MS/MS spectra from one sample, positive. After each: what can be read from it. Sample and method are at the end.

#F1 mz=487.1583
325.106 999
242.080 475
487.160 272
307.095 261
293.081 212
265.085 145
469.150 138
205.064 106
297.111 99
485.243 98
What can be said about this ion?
The ion is C25H27O10+. Estimated probability 0.95. RT 212 s.
Assigned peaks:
205.064 = C15H9O+
265.085 = C17H13O3+
297.111 = C18H17O4+
307.095 = C19H15O4+
325.106 = C19H17O5+
487.160 = C25H27O10+ precursor

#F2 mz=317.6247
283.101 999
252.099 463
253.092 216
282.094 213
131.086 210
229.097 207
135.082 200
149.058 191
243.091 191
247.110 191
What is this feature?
No annotation. RT 279 s.

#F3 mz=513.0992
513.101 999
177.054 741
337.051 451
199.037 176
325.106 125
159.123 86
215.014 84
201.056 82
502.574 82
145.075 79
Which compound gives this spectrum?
No annotation. RT 200 s.

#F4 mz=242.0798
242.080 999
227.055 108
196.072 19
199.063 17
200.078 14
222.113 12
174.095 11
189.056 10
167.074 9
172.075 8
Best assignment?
The ion is C14H12NO3+. Estimated probability 0.92. RT 255 s.
Assigned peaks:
172.075 = C11H10NO+ loss of C3H2O2
242.080 = C14H12NO3+ precursor
Candidates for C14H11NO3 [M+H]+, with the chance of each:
1,3-dihydroxy-8-methyl-10H-acridin-9-one, Cc1cccc2[nH]c3cc(O)cc(O)c3c(=O)c12: 0.07
8-methoxy-3-methyl-9H-carbazole-1,4-dione, COc1cccc2c3c([nH]c12)C(=O)C=C(C)C3=O: 0.06
1,3-dihydroxy-N-methylacridone, Cn1c2ccccc2c(=O)c2c(O)cc(O)cc21: 0.04
something else: 0.83

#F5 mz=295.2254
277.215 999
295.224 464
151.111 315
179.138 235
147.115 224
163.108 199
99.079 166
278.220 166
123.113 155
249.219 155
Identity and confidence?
The ion is C18H31O3+. Estimated probability 1.00. RT 268 s.
Assigned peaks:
99.079 = C6H11O+
147.115 = C11H15+
151.111 = C10H15O+
249.219 = C17H29O+ loss of CH2O2
277.215 = C18H29O2+ loss of H2O
295.224 = C18H31O3+ precursor

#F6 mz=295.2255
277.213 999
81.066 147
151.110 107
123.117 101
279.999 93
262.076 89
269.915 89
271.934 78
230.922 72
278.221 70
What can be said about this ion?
The ion is C18H31O3+. Estimated probability 1.00. RT 455 s.
Assigned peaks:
151.110 = C10H15O+
277.213 = C18H29O2+ loss of H2O

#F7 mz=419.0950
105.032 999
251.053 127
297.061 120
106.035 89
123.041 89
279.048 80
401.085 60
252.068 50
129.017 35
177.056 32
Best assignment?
The ion is C20H19O10+. Likely class: Organooxygen compounds. Estimated probability 0.99. RT 195 s.
Assigned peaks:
105.032 = C7H5O+
251.053 = C12H11O6+
279.048 = C13H11O7+
401.085 = C20H17O9+ loss of H2O

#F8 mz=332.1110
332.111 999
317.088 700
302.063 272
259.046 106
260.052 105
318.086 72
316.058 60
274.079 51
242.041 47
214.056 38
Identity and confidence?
C17H18NO6+; most likely C17H17NO6 as [M+H]+. No structure assigned. Estimated probability 0.92. RT 259 s.
Assigned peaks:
242.041 = C13H8NO4+ loss of C4H10O2
260.052 = C13H10NO5+ loss of C4H8O
302.063 = C15H12NO6+ loss of C2H6
332.111 = C17H18NO6+ precursor

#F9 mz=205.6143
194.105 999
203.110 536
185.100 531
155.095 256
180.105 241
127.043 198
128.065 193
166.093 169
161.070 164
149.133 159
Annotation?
Not annotated. RT 271 s.

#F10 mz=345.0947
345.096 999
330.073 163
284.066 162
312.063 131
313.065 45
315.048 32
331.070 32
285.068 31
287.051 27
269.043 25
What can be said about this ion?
C18H17O7+; most likely C18H16O7 as [M+H]+. No structure assigned. Estimated probability 0.99. RT 292 s.
Assigned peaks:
269.043 = C15H9O5+ loss of C3H8O2
287.051 = C15H11O6+ loss of C3H6O
315.048 = C16H11O7+ loss of C2H6
345.096 = C18H17O7+ precursor
Candidates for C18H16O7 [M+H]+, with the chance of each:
Cirsilineol, COc1cc(-c2cc(=O)c3c(O)c(OC)c(OC)cc3o2)ccc1O: 0.50
Eupatorin, COc1ccc(-c2cc(=O)c3c(O)c(OC)c(OC)cc3o2)cc1O: 0.31
something else: 0.19

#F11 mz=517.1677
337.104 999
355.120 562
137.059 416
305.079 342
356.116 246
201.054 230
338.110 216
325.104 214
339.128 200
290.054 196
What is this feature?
The ion is C26H29O11+. Estimated probability 0.96. RT 213 s.
Assigned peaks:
137.059 = C8H9O2+
201.054 = C12H9O3+
305.079 = C19H13O4+
325.104 = C19H17O5+
337.104 = C20H17O5+

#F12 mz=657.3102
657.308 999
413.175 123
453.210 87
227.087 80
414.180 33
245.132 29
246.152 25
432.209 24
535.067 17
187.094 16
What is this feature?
Unassigned. RT 333 s.

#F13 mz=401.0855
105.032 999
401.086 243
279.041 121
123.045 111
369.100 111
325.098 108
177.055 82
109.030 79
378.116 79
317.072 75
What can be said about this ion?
The ion is C20H17O9+. This ion alone may not settle the call. Estimated probability 0.95. RT 195 s.
Assigned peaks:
105.032 = C7H5O+
401.086 = C20H17O9+ precursor

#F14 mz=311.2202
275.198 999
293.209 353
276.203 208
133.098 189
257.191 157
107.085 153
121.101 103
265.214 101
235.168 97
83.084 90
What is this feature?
The ion is C18H31O4+. Estimated probability 0.99. RT 250 s.
Assigned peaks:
83.084 = C6H11+
107.085 = C8H11+
121.101 = C9H13+
235.168 = C15H23O2+ loss of C3H8O2
265.214 = C17H29O2+ loss of CH2O2
275.198 = C18H27O2+ loss of 2 H2O
293.209 = C18H29O3+ loss of H2O

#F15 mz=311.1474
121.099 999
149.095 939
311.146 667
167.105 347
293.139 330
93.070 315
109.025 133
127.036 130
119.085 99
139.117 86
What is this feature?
The ion is C16H23O6+. Estimated probability 1.00. RT 189 s.
Assigned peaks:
93.070 = C7H9+
119.085 = C9H11+
121.099 = C9H13+
149.095 = C10H13O+
167.105 = C10H15O2+
311.146 = C16H23O6+ precursor

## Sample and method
Species: Citrus sinensis
Mass spectrometer: maXis 4G
Preparation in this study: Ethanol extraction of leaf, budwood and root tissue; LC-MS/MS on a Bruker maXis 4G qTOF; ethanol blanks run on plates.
This injection: health: Survivor; extract: ethanol; setting: orchard grove; genotype: rootstock Sour Orange; disease rating: 2.5; strain: Parson Brown scion; material: Leaf
Title: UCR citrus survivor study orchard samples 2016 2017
